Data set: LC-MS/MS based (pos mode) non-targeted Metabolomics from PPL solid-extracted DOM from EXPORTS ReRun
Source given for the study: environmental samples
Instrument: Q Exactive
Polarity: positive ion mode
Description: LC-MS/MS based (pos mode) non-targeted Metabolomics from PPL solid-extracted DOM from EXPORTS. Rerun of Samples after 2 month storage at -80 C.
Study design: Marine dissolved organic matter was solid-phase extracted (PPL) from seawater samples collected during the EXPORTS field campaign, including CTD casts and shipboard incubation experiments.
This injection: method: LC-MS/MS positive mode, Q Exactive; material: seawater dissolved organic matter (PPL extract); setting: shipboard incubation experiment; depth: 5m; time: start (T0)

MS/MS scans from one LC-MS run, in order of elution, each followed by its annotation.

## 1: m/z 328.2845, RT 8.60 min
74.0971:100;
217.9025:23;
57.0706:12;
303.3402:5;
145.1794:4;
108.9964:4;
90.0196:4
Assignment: Composition C19H38NO3+; not identified further. Confidence 0.99.
Annotated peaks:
  57.0706 C4H9+
  74.0971 C4H12N+

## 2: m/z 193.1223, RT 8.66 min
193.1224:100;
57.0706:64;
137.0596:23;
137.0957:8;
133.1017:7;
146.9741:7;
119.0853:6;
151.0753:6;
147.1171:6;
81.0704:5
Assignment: Likely formula C12H16O2 ([M+H]+, ion C12H17O2+). Confidence 0.92.
Annotated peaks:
  57.0706 C4H9+
  81.0704 C6H9+
  119.0853 C9H11+ (C3H6O2 lost)
  133.1017 C10H13+ (C2H4O2 lost)
  137.0596 C8H9O2+ (C4H8 lost)
  137.0957 C9H13O+ (C3H4O lost)
  147.1171 C11H15+ (CH2O2 lost)
  151.0753 C9H11O2+ (C3H6 lost)
  193.1224 C12H17O2+ precursor
Chance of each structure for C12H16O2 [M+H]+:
  3-tert-butyl-4-methoxybenzaldehyde, COc1ccc(C=O)cc1C(C)(C)C (0.10)
  5-tert-butyl-2-methoxybenzaldehyde, COc1ccc(C(C)(C)C)cc1C=O (0.05)
  other (0.85)

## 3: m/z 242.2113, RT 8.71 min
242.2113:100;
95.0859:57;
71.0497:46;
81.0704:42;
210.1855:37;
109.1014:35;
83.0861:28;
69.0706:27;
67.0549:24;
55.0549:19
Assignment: Composition C14H28NO2+; not identified further. Confidence 1.00.
Annotated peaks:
  55.0549 C4H7+
  67.0549 C5H7+
  69.0706 C5H9+
  71.0497 C4H7O+
  81.0704 C6H9+
  83.0861 C6H11+
  95.0859 C7H11+
  109.1014 C8H13+
  210.1855 C13H24NO+ (CH4O lost)
  242.2113 C14H28NO2+ precursor

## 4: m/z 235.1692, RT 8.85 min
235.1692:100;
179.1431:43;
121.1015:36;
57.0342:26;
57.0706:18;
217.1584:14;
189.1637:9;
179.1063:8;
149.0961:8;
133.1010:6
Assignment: Composition C15H23O2+; not identified further. Confidence 1.00.
Annotated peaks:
  57.0342 C3H5O+
  57.0706 C4H9+
  121.1015 C9H13+
  133.1010 C10H13+
  149.0961 C10H13O+ (C5H10O lost)
  179.1063 C11H15O2+ (C4H8 lost)
  179.1431 C12H19O+ (C3H4O lost)
  189.1637 C14H21+ (CH2O2 lost)
  217.1584 C15H21O+ (H2O lost)
  235.1692 C15H23O2+ precursor

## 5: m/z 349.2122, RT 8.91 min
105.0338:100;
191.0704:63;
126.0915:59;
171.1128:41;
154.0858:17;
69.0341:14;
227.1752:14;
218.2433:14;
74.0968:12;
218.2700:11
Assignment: Likely formula C19H28N2O4 ([M+H]+, ion C19H29N2O4+). Confidence 0.96.
Annotated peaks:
  69.0341 C4H5O+
  74.0968 C4H12N+
  105.0338 C7H5O+
  126.0915 C7H12NO+
  154.0858 C8H12NO2+
  171.1128 C8H15N2O2+
  191.0704 C11H11O3+
  227.1752 C12H23N2O2+

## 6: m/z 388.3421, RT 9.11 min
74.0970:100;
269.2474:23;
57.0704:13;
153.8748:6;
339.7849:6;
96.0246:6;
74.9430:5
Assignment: Composition C22H46NO4+; not identified further. Confidence 0.99.
Annotated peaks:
  57.0704 C4H9+
  269.2474 C17H33O2+

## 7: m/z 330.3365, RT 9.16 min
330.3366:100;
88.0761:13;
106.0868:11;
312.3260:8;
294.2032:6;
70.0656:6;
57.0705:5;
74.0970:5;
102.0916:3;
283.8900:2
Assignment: Composition C20H44NO2+; not identified further. Likely class: Fatty Acyls. Confidence 1.00.
Annotated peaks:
  57.0705 C4H9+
  312.3260 C20H42NO+ (H2O lost)
  330.3366 C20H44NO2+ precursor

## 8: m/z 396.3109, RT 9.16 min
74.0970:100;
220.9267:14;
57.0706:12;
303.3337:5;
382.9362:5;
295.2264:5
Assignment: Composition C23H42NO4+; not identified further. Confidence 0.94.
Annotated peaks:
  57.0706 C4H9+
  74.0970 C4H12N+

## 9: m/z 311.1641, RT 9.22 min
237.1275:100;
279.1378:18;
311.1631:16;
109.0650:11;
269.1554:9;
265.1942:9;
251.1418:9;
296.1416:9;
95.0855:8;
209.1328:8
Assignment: Composition C20H23O3+; not identified further. Confidence 0.99.
Annotated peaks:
  95.0855 C7H11+
  109.0650 C7H9O+
  209.1328 C16H17+
  237.1275 C17H17O+ (C3H6O2 lost)
  279.1378 C19H19O2+ (CH4O lost)
  311.1631 C20H23O3+ precursor

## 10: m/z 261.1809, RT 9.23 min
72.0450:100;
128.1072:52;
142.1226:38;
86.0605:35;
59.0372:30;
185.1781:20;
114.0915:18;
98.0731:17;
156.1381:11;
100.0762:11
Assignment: Likely formula C12H24N2O4 ([M+H]+, ion C12H25N2O4+). Confidence 0.90.
Annotated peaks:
  72.0450 C3H6NO+
  86.0605 C4H8NO+
  100.0762 C5H10NO+
  114.0915 C6H12NO+
  128.1072 C7H14NO+
  142.1226 C8H16NO+
  156.1381 C9H18NO+

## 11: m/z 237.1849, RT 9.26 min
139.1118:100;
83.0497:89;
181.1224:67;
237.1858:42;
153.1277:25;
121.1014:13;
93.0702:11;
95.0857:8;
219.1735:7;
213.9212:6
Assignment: Composition C15H25O2+; not identified further. Confidence 1.00.
Annotated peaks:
  83.0497 C5H7O+
  93.0702 C7H9+
  95.0857 C7H11+
  121.1014 C9H13+
  139.1118 C9H15O+ (C6H10O lost)
  153.1277 C10H17O+ (C5H8O lost)
  181.1224 C11H17O2+ (C4H8 lost)
  237.1858 C15H25O2+ precursor

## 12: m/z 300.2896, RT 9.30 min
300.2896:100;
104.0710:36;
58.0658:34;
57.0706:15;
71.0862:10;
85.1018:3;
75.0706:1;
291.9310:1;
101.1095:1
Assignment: Composition C18H38NO2+; not identified further. Confidence 1.00.
Annotated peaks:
  57.0706 C4H9+
  58.0658 C3H8N+
  71.0862 C5H11+
  85.1018 C6H13+
  104.0710 C4H10NO2+
  300.2896 C18H38NO2+ precursor
Chance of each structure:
  laurcetium, CCCCCCCCCCCC[N+](C)(C)CC(=O)OCC as [M]+ (0.06)
  carboxymethyl-dimethyl-tetradecylazanium, CCCCCCCCCCCCCC[N+](C)(C)CC(=O)O as [M+H]+ (0.04)
  other (0.90)

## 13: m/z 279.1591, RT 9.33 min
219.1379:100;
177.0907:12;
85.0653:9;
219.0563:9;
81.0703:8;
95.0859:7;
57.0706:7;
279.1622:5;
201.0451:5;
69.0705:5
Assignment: Composition C16H23O4+; not identified further. Confidence 1.00.
Annotated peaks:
  57.0706 C4H9+
  69.0705 C5H9+
  81.0703 C6H9+
  85.0653 C5H9O+
  95.0859 C7H11+
  177.0907 C11H13O2+
  219.1379 C14H19O2+ (C2H4O2 lost)
  279.1622 C16H23O4+ precursor

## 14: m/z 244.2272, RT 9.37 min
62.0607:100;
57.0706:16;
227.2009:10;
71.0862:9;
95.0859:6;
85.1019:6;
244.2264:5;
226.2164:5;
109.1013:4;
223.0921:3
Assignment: Neutral formula C14H29NO2 ([M+H]+); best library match N-lauroylethanolamine, SMILES C(CCCCCC)CCCCC(=O)NCCO. Shorthand NAE 12:0. Chain isomers are possible. Belongs to Organic nitrogen compounds > Organonitrogen compounds.
Annotated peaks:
  57.0706 C4H9+
  62.0607 C2H8NO+
  71.0862 C5H11+
  95.0859 C7H11+
  109.1013 C8H13+
  226.2164 C14H28NO+ (H2O lost)
  227.2009 C14H27O2+ (NH3 lost)
  244.2264 C14H30NO2+ precursor

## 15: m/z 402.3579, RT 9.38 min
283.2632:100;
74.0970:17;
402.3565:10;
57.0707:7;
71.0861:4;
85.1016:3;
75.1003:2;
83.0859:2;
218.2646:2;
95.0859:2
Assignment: Composition C23H48NO4+; not identified further. Confidence 0.99.
Annotated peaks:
  57.0707 C4H9+
  74.0970 C4H12N+
  283.2632 C18H35O2+
  402.3565 C23H48NO4+ precursor
Chance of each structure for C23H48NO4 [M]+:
  2-hexadecanoyloxyethyl-bis(2-hydroxyethyl)-methylazanium, CCCCCCCCCCCCCCCC(=O)OCC[N+](C)(CCO)CCO (0.37)
  other (0.63)

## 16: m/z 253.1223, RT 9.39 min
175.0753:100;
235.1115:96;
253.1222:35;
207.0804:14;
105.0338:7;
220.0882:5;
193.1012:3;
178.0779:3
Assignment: Likely formula C17H16O2 ([M+H]+, ion C17H17O2+). Confidence 0.99.
Annotated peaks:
  105.0338 C7H5O+
  175.0753 C11H11O2+ (C6H6 lost)
  207.0804 C15H11O+ (C2H6O lost)
  235.1115 C17H15O+ (H2O lost)
  253.1222 C17H17O2+ precursor

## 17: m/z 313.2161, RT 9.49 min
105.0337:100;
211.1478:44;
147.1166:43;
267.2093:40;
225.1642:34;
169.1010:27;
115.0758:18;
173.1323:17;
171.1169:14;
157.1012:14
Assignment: Composition C21H29O2+; not identified further. Confidence 1.00.
Annotated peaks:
  105.0337 C7H5O+
  115.0758 C6H11O2+
  147.1166 C11H15+
  157.1012 C12H13+
  169.1010 C13H13+
  171.1169 C13H15+
  173.1323 C13H17+
  211.1478 C16H19+
  225.1642 C17H21+ (C4H8O2 lost)

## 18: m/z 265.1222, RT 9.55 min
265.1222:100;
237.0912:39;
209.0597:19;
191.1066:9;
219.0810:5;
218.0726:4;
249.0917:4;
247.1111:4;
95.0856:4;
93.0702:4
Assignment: Composition C18H17O2+; not identified further. Confidence 0.99.
Annotated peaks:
  93.0702 C7H9+
  95.0856 C7H11+
  209.0597 C14H9O2+ (C4H8 lost)
  218.0726 C16H10O+•
  219.0810 C16H11O+ (C2H6O lost)
  237.0912 C16H13O2+ (C2H4 lost)
  249.0917 C17H13O2+ (CH4 lost)
  265.1222 C18H17O2+ precursor

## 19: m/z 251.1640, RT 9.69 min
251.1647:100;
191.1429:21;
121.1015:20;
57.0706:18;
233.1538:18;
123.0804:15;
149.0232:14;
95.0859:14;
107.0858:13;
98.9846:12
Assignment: Composition C15H23O3+; not identified further. Confidence 1.00.
Annotated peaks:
  57.0706 C4H9+
  95.0859 C7H11+
  107.0858 C8H11+
  121.1015 C9H13+
  123.0804 C8H11O+
  191.1429 C13H19O+ (C2H4O2 lost)
  233.1538 C15H21O2+ (H2O lost)
  251.1647 C15H23O3+ precursor

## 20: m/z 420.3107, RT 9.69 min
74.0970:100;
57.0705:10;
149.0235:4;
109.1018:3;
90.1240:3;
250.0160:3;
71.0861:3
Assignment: Composition C25H42NO4+; not identified further. Confidence 0.98.
Annotated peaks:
  57.0705 C4H9+
  74.0970 C4H12N+
